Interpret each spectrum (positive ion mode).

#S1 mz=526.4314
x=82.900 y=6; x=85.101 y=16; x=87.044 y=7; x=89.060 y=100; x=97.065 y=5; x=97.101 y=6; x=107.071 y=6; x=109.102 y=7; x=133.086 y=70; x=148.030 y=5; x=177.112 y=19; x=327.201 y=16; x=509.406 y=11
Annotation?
Main product ions: 509.406 C27H57O8+, 327.201 C14H31O8+, 87.044 C4H7O2+, 85.101 C6H13+. Likely formula C27H56O8 ([M+NH4]+, ion C27H60NO8+). Class: Organooxygen compounds. (p = 0.96). tR 668 s.
Candidates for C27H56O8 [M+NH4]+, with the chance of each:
CCCCCCCCCCCCCOCCOCCOCCOCCOCCOCCOCCO 19%
CCCCCCCCCCCC(C)OCCOCCOCCOCCOCCOCCOCCO (in silico) 10%
not listed 71%

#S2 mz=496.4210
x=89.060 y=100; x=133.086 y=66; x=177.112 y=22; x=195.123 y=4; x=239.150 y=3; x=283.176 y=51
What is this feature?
Likely formula C26H54O7 ([M+NH4]+, ion C26H58NO7+). Class: Organooxygen compounds. (p = 0.92). tR 676 s.
Candidates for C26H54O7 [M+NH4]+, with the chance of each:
3,6,9,12,15,18-Hexaoxadotriacontan-1-ol, CCCCCCCCCCCCCCOCCOCCOCCOCCOCCOCCO 30%
CCCCCCCCCCCCC(C)OCCOCCOCCOCCOCCOCCO (in silico) 7%
not listed 63%

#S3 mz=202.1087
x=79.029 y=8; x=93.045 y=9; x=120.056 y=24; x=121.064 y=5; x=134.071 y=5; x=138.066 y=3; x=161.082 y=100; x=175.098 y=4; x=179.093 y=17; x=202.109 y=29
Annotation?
Fragment formulas: 161.082 C8H9N4+, 120.056 C6H6N3+. Composition C10H12N5+; not identified further. (p = 0.99). tR 677 s.

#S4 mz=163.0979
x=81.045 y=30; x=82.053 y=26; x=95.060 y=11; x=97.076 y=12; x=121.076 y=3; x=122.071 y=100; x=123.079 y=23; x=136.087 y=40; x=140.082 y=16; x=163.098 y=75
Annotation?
Fragment formulas: 136.087 C7H10N3+, 122.071 C6H8N3+. Composition C8H11N4+; not identified further. (p = 1.00). tR 674 s.

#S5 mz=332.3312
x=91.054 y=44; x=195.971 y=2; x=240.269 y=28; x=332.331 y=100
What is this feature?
Main product ions: 240.269 C16H34N+, 91.054 C7H7+. Benzyl-dimethyl-tetradecylammonium, CCCCCCCCCCCCCC[N+](C)(C)Cc1ccccc1 or a close isomer (C23H42N, [M]+). Class: Benzene and substituted derivatives. (p = 0.99). tR 647 s.
Candidates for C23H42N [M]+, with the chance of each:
Benzyl-dimethyl-tetradecylammonium, CCCCCCCCCCCCCC[N+](C)(C)Cc1ccccc1 99%
not listed 1%

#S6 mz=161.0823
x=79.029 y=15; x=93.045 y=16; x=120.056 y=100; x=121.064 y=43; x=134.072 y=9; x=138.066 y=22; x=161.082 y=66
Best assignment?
Main product ions: 120.056 C6H6N3+, 93.045 C5H5N2+, 79.029 C4H3N2+. Composition C8H9N4+; not identified further. (p = 1.00). tR 675 s.

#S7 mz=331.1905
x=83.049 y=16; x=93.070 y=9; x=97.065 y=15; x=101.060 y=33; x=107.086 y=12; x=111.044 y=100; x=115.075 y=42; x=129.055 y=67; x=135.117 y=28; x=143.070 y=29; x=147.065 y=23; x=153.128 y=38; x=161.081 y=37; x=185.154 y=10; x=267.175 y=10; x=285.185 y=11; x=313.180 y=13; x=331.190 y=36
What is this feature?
Peaks explained: 161.081 C7H13O4+, 153.128 C10H17O+, 129.055 C6H9O3+, 115.075 C6H11O2+, 111.044 C6H7O2+, 101.060 C5H9O2+. Composition C20H27O4+; not identified further. (p = 1.00). tR 582 s.

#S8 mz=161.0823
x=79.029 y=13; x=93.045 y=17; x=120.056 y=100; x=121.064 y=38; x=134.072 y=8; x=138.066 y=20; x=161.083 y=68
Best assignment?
Assigned ions: 120.056 C6H6N3+, 93.045 C5H5N2+. Composition C8H9N4+; not identified further. (p = 1.00). tR 668 s.

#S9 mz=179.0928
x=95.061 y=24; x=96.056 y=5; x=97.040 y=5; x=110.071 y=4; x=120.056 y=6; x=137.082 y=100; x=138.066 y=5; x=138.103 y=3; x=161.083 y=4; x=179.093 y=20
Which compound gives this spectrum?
Assigned ions: 137.082 C6H9N4+, 95.061 C5H7N2+. Composition C8H11N4O+; not identified further. (p = 1.00). tR 667 s.

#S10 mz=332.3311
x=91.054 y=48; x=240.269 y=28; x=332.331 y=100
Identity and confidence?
Fragments: 240.269 C16H34N+, 91.054 C7H7+. Composition C23H42N+; not identified further. Class: Benzene and substituted derivatives. (p = 1.00). tR 633 s.

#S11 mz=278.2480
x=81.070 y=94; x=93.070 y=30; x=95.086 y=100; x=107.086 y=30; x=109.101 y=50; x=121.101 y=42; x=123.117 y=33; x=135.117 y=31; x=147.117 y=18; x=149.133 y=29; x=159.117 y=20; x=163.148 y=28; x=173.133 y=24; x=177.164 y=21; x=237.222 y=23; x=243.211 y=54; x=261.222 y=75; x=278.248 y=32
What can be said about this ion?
Assigned ions: 261.222 C18H29O+, 243.211 C18H27+, 95.086 C7H11+, 81.070 C6H9+. Composition C18H32NO+; not identified further. (p = 0.96). tR 664 s.

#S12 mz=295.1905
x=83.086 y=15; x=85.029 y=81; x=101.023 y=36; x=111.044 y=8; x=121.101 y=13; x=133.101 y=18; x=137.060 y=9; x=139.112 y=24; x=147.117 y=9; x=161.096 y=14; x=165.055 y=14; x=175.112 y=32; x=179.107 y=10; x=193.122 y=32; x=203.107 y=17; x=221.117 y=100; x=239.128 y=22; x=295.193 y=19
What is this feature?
Main product ions: 221.117 C13H17O3+, 101.023 C4H5O3+, 85.029 C4H5O2+. Composition C17H27O4+; not identified further. (p = 1.00). tR 582 s.

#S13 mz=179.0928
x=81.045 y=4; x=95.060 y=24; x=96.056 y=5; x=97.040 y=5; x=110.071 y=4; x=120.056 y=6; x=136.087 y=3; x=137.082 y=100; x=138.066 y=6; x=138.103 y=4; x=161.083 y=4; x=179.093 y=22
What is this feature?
Assigned ions: 138.066 C6H8N3O+, 137.082 C6H9N4+, 120.056 C6H6N3+, 95.060 C5H7N2+. Composition C8H11N4O+; not identified further. (p = 1.00). tR 678 s.

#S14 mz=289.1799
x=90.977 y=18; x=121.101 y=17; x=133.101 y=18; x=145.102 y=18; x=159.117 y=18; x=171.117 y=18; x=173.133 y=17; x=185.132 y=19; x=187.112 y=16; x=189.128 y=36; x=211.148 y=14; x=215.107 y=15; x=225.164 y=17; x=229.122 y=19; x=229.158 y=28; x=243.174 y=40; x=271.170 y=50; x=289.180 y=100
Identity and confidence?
Fragment formulas: 271.170 C18H23O2+, 243.174 C17H23O+, 189.128 C13H17O+. Composition C18H25O3+; not identified further. (p = 1.00). tR 588 s.

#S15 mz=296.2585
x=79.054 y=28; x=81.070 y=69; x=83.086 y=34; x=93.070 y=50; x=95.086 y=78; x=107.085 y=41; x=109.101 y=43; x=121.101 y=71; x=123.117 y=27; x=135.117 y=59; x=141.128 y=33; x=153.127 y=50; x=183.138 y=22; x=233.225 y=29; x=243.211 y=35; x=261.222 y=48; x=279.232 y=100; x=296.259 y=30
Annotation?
Fragment formulas: 279.232 C18H31O2+, 95.086 C7H11+. Composition C18H34NO2+; not identified further. (p = 1.00). tR 630 s.

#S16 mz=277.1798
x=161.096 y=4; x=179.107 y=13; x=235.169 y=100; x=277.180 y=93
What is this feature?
Peaks explained: 235.169 C15H23O2+, 179.107 C11H15O2+. Composition C17H25O3+; not identified further. (p = 0.99). tR 629 s.

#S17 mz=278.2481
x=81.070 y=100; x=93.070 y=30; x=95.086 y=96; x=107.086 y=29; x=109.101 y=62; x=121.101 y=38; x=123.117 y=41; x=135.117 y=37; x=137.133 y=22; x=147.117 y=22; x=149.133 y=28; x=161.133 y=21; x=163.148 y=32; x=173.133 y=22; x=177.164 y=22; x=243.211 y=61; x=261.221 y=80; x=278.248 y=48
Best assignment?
Fragment formulas: 261.221 C18H29O+, 243.211 C18H27+, 123.117 C9H15+, 109.101 C8H13+, 95.086 C7H11+, 81.070 C6H9+. Composition C18H32NO+; not identified further. (p = 0.96). tR 658 s.

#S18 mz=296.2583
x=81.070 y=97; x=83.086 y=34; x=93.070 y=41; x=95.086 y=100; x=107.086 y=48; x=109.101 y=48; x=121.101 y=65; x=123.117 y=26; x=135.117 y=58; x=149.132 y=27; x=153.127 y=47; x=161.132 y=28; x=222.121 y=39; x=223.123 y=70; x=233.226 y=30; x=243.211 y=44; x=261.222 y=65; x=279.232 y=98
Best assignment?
Fragment formulas: 279.232 C18H31O2+, 95.086 C7H11+. Ion formula probably C18H34NO2+. (p = 0.89). tR 621 s.

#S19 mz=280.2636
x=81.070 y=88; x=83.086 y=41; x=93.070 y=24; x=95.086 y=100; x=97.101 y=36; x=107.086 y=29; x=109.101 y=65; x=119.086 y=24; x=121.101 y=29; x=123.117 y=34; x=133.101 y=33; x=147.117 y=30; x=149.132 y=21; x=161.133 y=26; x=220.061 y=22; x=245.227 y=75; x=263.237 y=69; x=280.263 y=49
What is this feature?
Composition C18H34NO+; not identified further. Class: Fatty Acyls. (p = 0.99). tR 625 s.

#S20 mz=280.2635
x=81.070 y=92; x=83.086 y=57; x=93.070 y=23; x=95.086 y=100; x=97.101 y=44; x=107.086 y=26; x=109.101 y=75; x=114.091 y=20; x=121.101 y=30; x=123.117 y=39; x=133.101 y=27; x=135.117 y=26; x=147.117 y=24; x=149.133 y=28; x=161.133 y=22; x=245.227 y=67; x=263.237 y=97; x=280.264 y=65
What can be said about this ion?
Assigned ions: 263.237 C18H31O+, 95.086 C7H11+, 81.070 C6H9+. Composition C18H34NO+; not identified further. Class: Fatty Acyls. (p = 0.99). tR 657 s.

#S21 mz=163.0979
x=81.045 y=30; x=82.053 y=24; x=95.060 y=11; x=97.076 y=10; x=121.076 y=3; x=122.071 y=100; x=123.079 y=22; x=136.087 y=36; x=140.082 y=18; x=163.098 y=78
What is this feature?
Fragments: 136.087 C7H10N3+, 122.071 C6H8N3+, 95.060 C5H7N2+, 81.045 C4H5N2+. Composition C8H11N4+; not identified further. (p = 1.00). tR 667 s.

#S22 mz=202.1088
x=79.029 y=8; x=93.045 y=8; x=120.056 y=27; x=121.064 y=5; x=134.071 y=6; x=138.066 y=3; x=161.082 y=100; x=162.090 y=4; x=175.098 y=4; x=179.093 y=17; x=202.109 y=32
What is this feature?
Peaks explained: 161.082 C8H9N4+, 134.071 C7H8N3+, 120.056 C6H6N3+, 93.045 C5H5N2+, 79.029 C4H3N2+. Composition C10H12N5+; not identified further. (p = 0.99). tR 670 s.

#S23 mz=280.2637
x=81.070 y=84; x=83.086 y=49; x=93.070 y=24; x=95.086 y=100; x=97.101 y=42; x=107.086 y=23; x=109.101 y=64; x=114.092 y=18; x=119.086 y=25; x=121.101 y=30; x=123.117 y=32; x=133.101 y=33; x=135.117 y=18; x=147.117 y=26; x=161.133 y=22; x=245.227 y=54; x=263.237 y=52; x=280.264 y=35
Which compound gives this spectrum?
Fragment formulas: 109.101 C8H13+, 95.086 C7H11+, 81.070 C6H9+. Composition C18H34NO+; not identified further. Class: Fatty Acyls. (p = 0.99). tR 669 s.

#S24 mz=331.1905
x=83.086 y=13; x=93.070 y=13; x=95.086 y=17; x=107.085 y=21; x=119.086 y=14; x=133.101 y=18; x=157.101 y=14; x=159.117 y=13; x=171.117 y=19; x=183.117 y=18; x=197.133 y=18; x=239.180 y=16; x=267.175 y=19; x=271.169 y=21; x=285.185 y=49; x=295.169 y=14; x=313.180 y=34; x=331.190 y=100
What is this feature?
Composition C20H27O4+; not identified further. (p = 1.00). tR 595 s.

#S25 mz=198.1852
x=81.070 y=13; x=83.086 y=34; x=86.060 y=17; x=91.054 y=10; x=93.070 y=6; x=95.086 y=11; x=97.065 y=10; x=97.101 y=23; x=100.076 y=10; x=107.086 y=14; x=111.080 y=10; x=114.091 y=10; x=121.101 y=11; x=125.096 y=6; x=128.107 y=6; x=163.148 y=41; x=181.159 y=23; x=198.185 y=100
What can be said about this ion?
Main product ions: 181.159 C12H21O+, 163.148 C12H19+, 107.086 C8H11+, 97.101 C7H13+, 86.060 C4H8NO+, 83.086 C6H11+. Composition C12H24NO+; not identified further. (p = 1.00). tR 580 s.

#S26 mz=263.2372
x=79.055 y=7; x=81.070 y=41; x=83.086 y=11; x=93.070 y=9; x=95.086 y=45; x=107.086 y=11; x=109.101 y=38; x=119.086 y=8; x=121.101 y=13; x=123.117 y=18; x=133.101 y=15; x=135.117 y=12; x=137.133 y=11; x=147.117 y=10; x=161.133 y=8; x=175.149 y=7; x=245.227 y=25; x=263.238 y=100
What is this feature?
Main product ions: 109.101 C8H13+, 95.086 C7H11+, 81.070 C6H9+. Composition C18H31O+; not identified further. Class: Fatty Acyls. (p = 1.00). tR 665 s.

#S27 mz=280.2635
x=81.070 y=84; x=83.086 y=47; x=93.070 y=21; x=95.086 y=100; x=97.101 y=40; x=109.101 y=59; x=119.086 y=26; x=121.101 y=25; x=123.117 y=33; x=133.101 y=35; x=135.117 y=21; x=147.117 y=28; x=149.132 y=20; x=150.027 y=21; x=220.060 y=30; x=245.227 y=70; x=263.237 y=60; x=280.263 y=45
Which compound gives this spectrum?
Fragments: 263.237 C18H31O+, 245.227 C18H29+, 109.101 C8H13+, 95.086 C7H11+, 83.086 C6H11+, 81.070 C6H9+. Composition C18H34NO+; not identified further. (p = 0.99). tR 610 s.

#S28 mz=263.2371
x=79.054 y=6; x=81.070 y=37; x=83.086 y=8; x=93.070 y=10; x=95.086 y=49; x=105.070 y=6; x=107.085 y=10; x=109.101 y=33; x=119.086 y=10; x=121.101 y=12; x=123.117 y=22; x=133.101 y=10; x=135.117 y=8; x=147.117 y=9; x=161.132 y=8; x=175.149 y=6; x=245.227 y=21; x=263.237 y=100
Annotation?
Main product ions: 245.227 C18H29+, 123.117 C9H15+, 121.101 C9H13+, 109.101 C8H13+, 95.086 C7H11+, 81.070 C6H9+. Composition C18H31O+; not identified further. Class: Fatty Acyls. (p = 1.00). tR 675 s.

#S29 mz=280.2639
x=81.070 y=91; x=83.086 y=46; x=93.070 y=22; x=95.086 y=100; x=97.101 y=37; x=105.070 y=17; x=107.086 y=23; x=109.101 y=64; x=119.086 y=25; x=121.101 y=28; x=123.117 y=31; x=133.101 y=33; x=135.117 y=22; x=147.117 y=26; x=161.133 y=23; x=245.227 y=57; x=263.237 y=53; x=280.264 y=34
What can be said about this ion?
Main product ions: 95.086 C7H11+, 81.070 C6H9+. Composition C18H34NO+; not identified further. Class: Fatty Acyls. (p = 0.99). tR 675 s.

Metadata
Source given for the study: environmental samples
Instrument: Q Exactive
This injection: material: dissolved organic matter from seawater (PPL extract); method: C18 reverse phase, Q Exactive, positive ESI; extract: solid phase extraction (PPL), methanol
Study: Lab ETNP 2017 and 2018
Accession: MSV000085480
